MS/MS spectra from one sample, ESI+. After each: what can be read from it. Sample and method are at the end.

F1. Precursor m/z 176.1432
176.1432;1.00 [C12H18N+ (precursor)],134.0963;0.16 [C9H12N+ loss of C3H6],135.0449;0.02,61.0753;0.02,62.0798;0.02
Assignment: Composition C12H18N+; not identified further. Elutes at 5.9 min.

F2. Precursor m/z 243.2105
243.2100;1.00 [C18H27+ (precursor)],121.1007;0.15 [C9H13+],173.1329;0.09 [C13H17+ loss of C5H10],187.1481;0.09 [C14H19+ loss of C4H8],109.1009;0.09 [C8H13+],147.1167;0.08 [C11H15+ loss of C7H12],161.1320;0.08 [C12H17+ loss of C6H10],133.1010;0.08 [C10H13+],95.0855;0.07 [C7H11+],145.1014;0.06 [C11H13+ loss of C7H14],149.1322;0.06 [C11H17+ loss of C7H10],131.0853;0.05 [C10H11+],135.1168;0.05 [C10H15+],81.0700;0.05 [C6H9+]
Assignment: Composition C18H27+; not identified further. Elutes at 5.3 min.

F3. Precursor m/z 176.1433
176.1433;1.00 [C12H18N+ (precursor)],134.0962;0.15 [C9H12N+ loss of C3H6],160.1126;0.01 [C11H14N+ loss of CH4],83.9357;0.01,136.0864;0.01,87.0786;0.01,135.9251;0.01,102.0809;0.01
Assignment: Composition C12H18N+; not identified further. Elutes at 7.3 min.

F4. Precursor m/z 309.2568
309.2576;1.00 [C23H33+ (precursor)],145.1012;0.13 [C11H13+],161.1320;0.10 [C12H17+],199.1477;0.10 [C15H19+],213.1635;0.08 [C16H21+ loss of C7H12],121.1012;0.07 [C9H13+]
Assignment: Composition C23H33+; not identified further. Elutes at 5.2 min.

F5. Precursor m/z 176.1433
176.1432;1.00 [C12H18N+ (precursor)],134.0962;0.13 [C9H12N+ loss of C3H6],153.9365;0.03,135.0436;0.02,121.1006;0.01 [C9H13+ loss of C3H5N],77.8990;0.01
Assignment: Composition C12H18N+; not identified further. Elutes at 6.9 min.

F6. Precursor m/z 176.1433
176.1431;1.00 [C12H18N+ (precursor)],134.0964;0.15 [C9H12N+ loss of C3H6],135.0441;0.03,160.1113;0.02 [C11H14N+ loss of CH4],153.9363;0.02,88.0756;0.01
Assignment: Composition C12H18N+; not identified further. Elutes at 7.1 min.

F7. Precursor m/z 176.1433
176.1432;1.00 [C12H18N+ (precursor)],134.0969;0.15 [C9H12N+ loss of C3H6],121.0621;0.02,86.9279;0.01,67.8807;0.01
Assignment: Composition C12H18N+; not identified further. Elutes at 6.6 min.

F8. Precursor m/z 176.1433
176.1433;1.00 [C12H18N+ (precursor)],134.0964;0.17 [C9H12N+ loss of C3H6],130.0648;0.05,135.0441;0.02,129.0555;0.02,171.9989;0.02,105.8624;0.02
Assignment: Composition C12H18N+; not identified further. Elutes at 6.3 min.

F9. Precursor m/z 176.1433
176.1431;1.00 [C12H18N+ (precursor)],134.0961;0.21 [C9H12N+ loss of C3H6],135.0434;0.03,153.9368;0.03,59.0495;0.03,144.0176;0.03,71.0545;0.02,55.0548;0.02 [C4H7+]
Assignment: Composition C12H18N+; not identified further. Elutes at 6.1 min.

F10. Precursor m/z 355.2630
309.2571;1.00 [C23H33+ loss of CH2O2],355.2631;0.69 [C24H35O2+ (precursor)],145.1011;0.65 [C11H13+],149.1324;0.26 [C11H17+],310.2606;0.16,199.1480;0.11 [C15H19+],337.2522;0.11 [C24H33O+ loss of H2O],213.1636;0.09 [C16H21+],147.1168;0.09 [C11H15+],107.0854;0.08 [C8H11+],159.1167;0.07 [C12H15+],81.0699;0.07 [C6H9+],215.1795;0.07 [C16H23+],95.0855;0.07 [C7H11+]
Assignment: Composition C24H35O2+; not identified further. Elutes at 5.4 min.

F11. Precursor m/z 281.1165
133.0647;1.00 [C9H9O+],281.1166;0.20 [C18H17O3+ (precursor)],263.1063;0.16 [C18H15O2+ loss of H2O],149.0597;0.09 [C9H9O2+],107.0491;0.07 [C7H7O+],245.0958;0.06 [C18H13O+ loss of 2 H2O],134.0679;0.04,105.0698;0.04
Assignment: Composition C18H17O3+; not identified further. Elutes at 4.2 min.
Structure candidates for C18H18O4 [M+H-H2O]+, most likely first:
- Enterolactone, O=C1OCC(Cc2cccc(O)c2)C1Cc1cccc(O)c1 0.30
- something else 0.70

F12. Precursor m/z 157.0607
97.0284;1.00 [C5H5O2+ loss of CH4N2O],157.0607;0.83 [C6H9N2O3+ (precursor)],114.0549;0.25 [C5H8NO2+ loss of HNCO],129.0657;0.21 [C5H9N2O2+ loss of CO],86.0601;0.19 [C4H8NO+ loss of C2HNO2],69.0338;0.12 [C4H5O+ loss of C2H4N2O2],132.0653;0.06,115.9639;0.05,68.9974;0.04 [C3HO2+ loss of C3H8N2O],98.0316;0.04,71.0492;0.02
Assignment: Composition C6H9N2O3+; not identified further. Class: Diazines. May be an in-source fragment. Elutes at 4.1 min.

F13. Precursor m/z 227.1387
157.0607;1.00 [C6H9N2O3+ loss of C5H10],97.0282;0.14 [C5H5O2+],129.0653;0.08 [C5H9N2O2+ loss of C6H10O],90.9767;0.05,190.0193;0.04,192.8902;0.04
Assignment: Ion C11H19N2O3+, likely [M+H]+ of C11H18N2O3; structure open. Elutes at 4.8 min.
Structure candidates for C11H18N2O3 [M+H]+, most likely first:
- pentobarbital, CCCC(C)C1(CC)C(=O)NC(=O)NC1=O 0.30
- 5-ethyl-5-pentan-3-yl-1,3-diazinane-2,4,6-trione, CCC(CC)C1(CC)C(=O)NC(=O)NC1=O 0.07
- Amobarbital, CCC1(CCC(C)C)C(=O)N=C(O)NC1=O 0.04
- 5-ethyl-5-(2-methylbutan-2-yl)-1,3-diazinane-2,4,6-trione, CCC(C)(C)C1(CC)C(=O)NC(=O)NC1=O 0.03
- something else 0.56

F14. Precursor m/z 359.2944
359.2943;1.00 [C24H39O2+ (precursor)],135.1167;0.73 [C10H15+],95.0853;0.65 [C7H11+],121.1011;0.64 [C9H13+],149.1326;0.51 [C11H17+],81.0700;0.51 [C6H9+],107.0855;0.35 [C8H11+],109.1013;0.33 [C8H13+],163.1480;0.25 [C12H19+],93.0701;0.24 [C7H9+],249.1853;0.13 [C16H25O2+],147.1167;0.11 [C11H15+],67.0546;0.11 [C5H7+],133.1006;0.09 [C10H13+]
Assignment: Composition C24H39O2+; not identified further. Elutes at 6.6 min.

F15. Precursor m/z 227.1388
157.0607;1.00 [C6H9N2O3+ loss of C5H10],97.0285;0.20 [C5H5O2+],129.0657;0.12 [C5H9N2O2+ loss of C6H10O],114.0549;0.06 [C5H8NO2+],69.0336;0.06 [C4H5O+],227.1361;0.04,86.0601;0.04 [C4H8NO+],90.9766;0.03,158.0634;0.03,139.8486;0.03,95.0270;0.02,84.9595;0.02
Assignment: Ion C11H19N2O3+, likely [M+H]+ of C11H18N2O3; structure open. Class: Azolidines. Elutes at 4.5 min.
Structure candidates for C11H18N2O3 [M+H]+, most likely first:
- pentobarbital, CCCC(C)C1(CC)C(=O)NC(=O)NC1=O 0.30
- 5-ethyl-5-pentan-3-yl-1,3-diazinane-2,4,6-trione, CCC(CC)C1(CC)C(=O)NC(=O)NC1=O 0.07
- Amobarbital, CCC1(CCC(C)C)C(=O)N=C(O)NC1=O 0.04
- 5-ethyl-5-(2-methylbutan-2-yl)-1,3-diazinane-2,4,6-trione, CCC(C)(C)C1(CC)C(=O)NC(=O)NC1=O 0.03
- something else 0.56

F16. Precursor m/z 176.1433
176.1432;1.00 [C12H18N+ (precursor)],134.0960;0.16 [C9H12N+ loss of C3H6],135.0438;0.03,107.0854;0.02 [C8H11+ loss of C4H7N],81.0700;0.02 [C6H9+ loss of C6H9N],121.1012;0.02 [C9H13+ loss of C3H5N],93.0699;0.02 [C7H9+ loss of C5H9N],133.1004;0.02 [C10H13+ loss of C2H5N],67.0546;0.02 [C5H7+],95.0853;0.02 [C7H11+ loss of C5H7N],119.0853;0.02 [C9H11+ loss of C3H7N]
Assignment: Composition C12H18N+; not identified further. Elutes at 6.7 min.

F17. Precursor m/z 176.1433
176.1433;1.00 [C12H18N+ (precursor)],134.0967;0.15 [C9H12N+ loss of C3H6],95.0859;0.05 [C7H11+ loss of C5H7N],135.0443;0.04,121.1011;0.03 [C9H13+ loss of C3H5N]
Assignment: Composition C12H18N+; not identified further. Elutes at 5.5 min.

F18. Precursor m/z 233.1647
233.1658;1.00 [C14H21N2O+ (precursor)],174.1277;0.29 [C12H16N+ loss of C2H5NO],148.1119;0.11 [C10H14N+ loss of C4H7NO],162.1274;0.08 [C11H16N+ loss of C3H5NO],155.1309;0.05
Assignment: Composition C14H21N2O+; not identified further. Elutes at 6.9 min.

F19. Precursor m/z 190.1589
190.1589;1.00 [C13H20N+ (precursor)],148.1119;0.19 [C10H14N+ loss of C3H6],149.0233;0.15,149.0817;0.03,148.0863;0.03,174.1276;0.03 [C12H16N+ loss of CH4],119.0867;0.02,56.0810;0.01
Assignment: Composition C13H20N+; not identified further. Elutes at 7.1 min.

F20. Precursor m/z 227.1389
157.0607;1.00 [C6H9N2O3+ loss of C5H10],97.0283;0.21 [C5H5O2+],129.0657;0.12 [C5H9N2O2+ loss of C6H10O],114.0550;0.07 [C5H8NO2+],86.0602;0.06 [C4H8NO+],227.1369;0.05 [C11H19N2O3+ (precursor)],158.0640;0.04,132.0656;0.03,69.0338;0.03
Assignment: Ion C11H19N2O3+, likely [M+H]+ of C11H18N2O3; structure open. Elutes at 4.1 min.
Structure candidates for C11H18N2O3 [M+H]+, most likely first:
- pentobarbital, CCCC(C)C1(CC)C(=O)NC(=O)NC1=O 0.30
- 5-ethyl-5-pentan-3-yl-1,3-diazinane-2,4,6-trione, CCC(CC)C1(CC)C(=O)NC(=O)NC1=O 0.06
- Amobarbital, CCC1(CCC(C)C)C(=O)N=C(O)NC1=O 0.06
- 5-ethyl-1-pentan-2-yl-1,3-diazinane-2,4,6-trione, CCCC(C)N1C(=O)NC(=O)C(CC)C1=O 0.05
- something else 0.53

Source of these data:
Species: Rattus
MS platform: Q Exactive
Preparation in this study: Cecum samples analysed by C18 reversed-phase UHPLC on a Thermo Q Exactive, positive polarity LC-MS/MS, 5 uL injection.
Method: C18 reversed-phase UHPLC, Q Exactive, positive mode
Material: cecum
Title: SEED - Rat Cecum
Repository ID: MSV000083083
